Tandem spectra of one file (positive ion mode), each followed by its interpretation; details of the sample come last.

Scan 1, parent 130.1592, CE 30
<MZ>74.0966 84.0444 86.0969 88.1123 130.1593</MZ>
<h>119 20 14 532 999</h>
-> The ion is C8H20N+. Class: Organonitrogen compounds. RT = 102 s.
Fragment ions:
  74.0966 C4H12N+ (C4H8 lost)
  88.1123 C5H14N+ (C3H6 lost)
  130.1593 C8H20N+ precursor

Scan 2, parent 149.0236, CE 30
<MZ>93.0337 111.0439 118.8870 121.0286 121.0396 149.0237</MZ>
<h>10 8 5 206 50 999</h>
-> The ion is C8H5O3+. RT = 102 s.
Fragment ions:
  93.0337 C6H5O+ (C2O2 lost)
  121.0286 C7H5O2+ (CO lost)
  149.0237 C8H5O3+ precursor

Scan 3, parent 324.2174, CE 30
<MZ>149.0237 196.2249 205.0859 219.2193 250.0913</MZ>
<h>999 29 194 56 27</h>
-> The ion is C18H30NO4+. RT = 102 s.
Fragment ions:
  149.0237 C8H5O3+
Structure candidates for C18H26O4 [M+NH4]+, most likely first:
  Dipentyl phthalate, CCCCCOC(=O)c1ccccc1C(=O)OCCCCC 0.10
  something else 0.90

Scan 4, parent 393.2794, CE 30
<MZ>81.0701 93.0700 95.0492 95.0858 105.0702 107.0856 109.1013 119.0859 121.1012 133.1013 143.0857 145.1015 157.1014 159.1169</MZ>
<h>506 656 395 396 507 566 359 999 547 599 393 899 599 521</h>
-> The ion is C27H37O2+. RT = 103 s.
Fragment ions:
  81.0701 C6H9+
  93.0700 C7H9+
  95.0492 C6H7O+
  95.0858 C7H11+
  105.0702 C8H9+
  107.0856 C8H11+
  109.1013 C8H13+
  119.0859 C9H11+
  121.1012 C9H13+
  133.1013 C10H13+
  143.0857 C11H11+
  145.1015 C11H13+
  157.1014 C12H13+
  159.1169 C12H15+

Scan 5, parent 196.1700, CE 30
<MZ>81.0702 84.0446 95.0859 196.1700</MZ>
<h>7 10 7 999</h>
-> The ion is C12H22NO+. RT = 103 s.
Fragment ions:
  81.0702 C6H9+
  84.0446 C4H6NO+
  95.0859 C7H11+
  196.1700 C12H22NO+ precursor

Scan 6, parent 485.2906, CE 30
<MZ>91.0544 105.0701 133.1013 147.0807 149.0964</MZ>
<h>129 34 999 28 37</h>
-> [M+H]+ of C29H40O6; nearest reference CCCc1ccc(C2OC(C(O)CO)C3OC(c4ccc(CCC)cc4)OC(CCC)C3O2)cc1, or a close isomer. RT = 104 s.
Fragment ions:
  91.0544 C7H7+
  105.0701 C8H9+
  133.1013 C10H13+
  147.0807 C10H11O+
  149.0964 C10H13O+

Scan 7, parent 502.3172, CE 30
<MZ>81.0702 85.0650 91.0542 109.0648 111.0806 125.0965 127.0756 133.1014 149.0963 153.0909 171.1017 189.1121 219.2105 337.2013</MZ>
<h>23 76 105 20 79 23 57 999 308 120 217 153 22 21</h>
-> C29H40O6, [M+NH4]+: CCCc1ccc(C2OC(C(O)CO)C3OC(c4ccc(CCC)cc4)OC(CCC)C3O2)cc1 or an isomer (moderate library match). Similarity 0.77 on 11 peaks. RT = 105 s.
Fragment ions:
  85.0650 C5H9O+
  91.0542 C7H7+
  109.0648 C7H9O+
  133.1014 C10H13+
  149.0963 C10H13O+
  153.0909 C9H13O2+
  171.1017 C9H15O3+
  189.1121 C9H17O4+

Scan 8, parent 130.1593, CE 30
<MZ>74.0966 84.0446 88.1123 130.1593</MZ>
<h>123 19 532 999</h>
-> The ion is C8H20N+. Class: Organonitrogen compounds. RT = 105 s.
Fragment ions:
  74.0966 C4H12N+ (C4H8 lost)
  88.1123 C5H14N+ (C3H6 lost)
  130.1593 C8H20N+ precursor

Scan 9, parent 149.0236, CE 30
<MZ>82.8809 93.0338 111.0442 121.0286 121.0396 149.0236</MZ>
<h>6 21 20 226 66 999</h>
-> The ion is C8H5O3+. RT = 105 s.
Fragment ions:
  93.0338 C6H5O+ (C2O2 lost)
  121.0286 C7H5O2+ (CO lost)
  149.0236 C8H5O3+ precursor

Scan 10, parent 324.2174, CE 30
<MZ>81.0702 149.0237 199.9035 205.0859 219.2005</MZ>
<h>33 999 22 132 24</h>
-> The ion is C18H30NO4+. Class: Benzene and substituted derivatives. RT = 105 s.
Fragment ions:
  149.0237 C8H5O3+

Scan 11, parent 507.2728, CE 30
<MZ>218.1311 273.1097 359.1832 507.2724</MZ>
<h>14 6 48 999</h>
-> The ion is C29H40NaO6+. RT = 105 s.
Fragment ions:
  218.1311 C14H18O2+•
  273.1097 C14H18NaO4+
  359.1832 C19H28NaO5+
  507.2724 C29H40NaO6+ precursor
Structure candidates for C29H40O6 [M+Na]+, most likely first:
  CCCc1ccc(C2OC(C(O)CO)C3OC(c4ccc(CCC)cc4)OC(CCC)C3O2)cc1 0.37
  something else 0.63

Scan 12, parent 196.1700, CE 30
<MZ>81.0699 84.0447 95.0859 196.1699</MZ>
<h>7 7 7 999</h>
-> The ion is C12H22NO+. RT = 106 s.
Fragment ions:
  81.0699 C6H9+
  84.0447 C4H6NO+
  95.0859 C7H11+
  196.1699 C12H22NO+ precursor

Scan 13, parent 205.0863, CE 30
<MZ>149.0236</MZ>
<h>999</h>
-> The ion is C12H13O3+. RT = 106 s.
Fragment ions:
  149.0236 C8H5O3+ (C4H8 lost)

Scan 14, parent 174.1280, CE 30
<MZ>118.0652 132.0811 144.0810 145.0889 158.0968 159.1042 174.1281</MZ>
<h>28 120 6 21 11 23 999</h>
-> Neutral formula C12H15N ([M+H]+); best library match 2,2,4-Trimethyl-1,2-dihydroquinoline, SMILES CC1=CC(C)(C)Nc2ccccc21. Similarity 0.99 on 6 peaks. RT = 107 s.
Fragment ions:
  118.0652 C8H8N+ (C4H8 lost)
  132.0811 C9H10N+ (C3H6 lost)
  144.0810 C10H10N+ (C2H6 lost)
  145.0889 C10H11N+•
  158.0968 C11H12N+ (CH4 lost)
  159.1042 C11H13N+•
  174.1281 C12H16N+ precursor

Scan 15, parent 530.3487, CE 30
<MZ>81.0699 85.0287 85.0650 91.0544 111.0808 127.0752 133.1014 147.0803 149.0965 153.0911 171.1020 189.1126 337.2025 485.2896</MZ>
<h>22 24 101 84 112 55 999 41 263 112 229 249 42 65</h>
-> The ion is C31H48NO6+. RT = 107 s.
Fragment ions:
  85.0650 C5H9O+
  91.0544 C7H7+
  111.0808 C7H11O+
  127.0752 C7H11O2+
  133.1014 C10H13+
  147.0803 C10H11O+
  149.0965 C10H13O+
  153.0911 C9H13O2+
  171.1020 C9H15O3+
  189.1126 C9H17O4+
  485.2896 C29H41O6+ (C2H7N lost)

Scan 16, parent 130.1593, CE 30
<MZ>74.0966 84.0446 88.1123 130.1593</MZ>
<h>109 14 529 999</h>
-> The ion is C8H20N+. RT = 107 s.
Fragment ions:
  74.0966 C4H12N+ (C4H8 lost)
  88.1123 C5H14N+ (C3H6 lost)
  130.1593 C8H20N+ precursor

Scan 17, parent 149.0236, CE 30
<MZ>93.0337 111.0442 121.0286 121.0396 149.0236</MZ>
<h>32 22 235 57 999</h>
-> The ion is C8H5O3+. RT = 107 s.
Fragment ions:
  93.0337 C6H5O+ (C2O2 lost)
  121.0286 C7H5O2+ (CO lost)
  149.0236 C8H5O3+ precursor

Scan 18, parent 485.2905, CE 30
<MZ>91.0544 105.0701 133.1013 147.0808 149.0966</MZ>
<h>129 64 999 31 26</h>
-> C29H40O6, [M+H]+: CCCc1ccc(C2OC(C(O)CO)C3OC(c4ccc(CCC)cc4)OC(CCC)C3O2)cc1 or an isomer (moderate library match). RT = 107 s.
Fragment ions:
  91.0544 C7H7+
  105.0701 C8H9+
  133.1013 C10H13+
  147.0808 C10H11O+
  149.0966 C10H13O+

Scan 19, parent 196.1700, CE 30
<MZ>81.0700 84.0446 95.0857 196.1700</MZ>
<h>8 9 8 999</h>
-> The ion is C12H22NO+. RT = 108 s.
Fragment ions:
  81.0700 C6H9+
  84.0446 C4H6NO+
  95.0857 C7H11+
  196.1700 C12H22NO+ precursor

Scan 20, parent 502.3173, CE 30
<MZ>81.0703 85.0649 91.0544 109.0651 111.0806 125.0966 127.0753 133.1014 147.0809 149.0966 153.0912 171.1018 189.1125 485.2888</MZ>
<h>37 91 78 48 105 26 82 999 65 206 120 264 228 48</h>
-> Level 3: C29H40O6 | [M+NH4]+ | CCCc1ccc(C2OC(C(O)CO)C3OC(c4ccc(CCC)cc4)OC(CCC)C3O2)cc1 or isomer. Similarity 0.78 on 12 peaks. RT = 108 s.
Fragment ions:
  85.0649 C5H9O+
  91.0544 C7H7+
  109.0651 C7H9O+
  133.1014 C10H13+
  147.0809 C10H11O+
  149.0966 C10H13O+
  153.0912 C9H13O2+
  171.1018 C9H15O3+
  189.1125 C9H17O4+

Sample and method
Organism: Arabidopsis thaliana
Instrument: Thermo Q Exactive HF hybrid Orbitrap
Material: plant tissue
Method: lipidomics, CSH C18, positive mode
Data set: Arabidopsis Nit1 knockout metabolomics
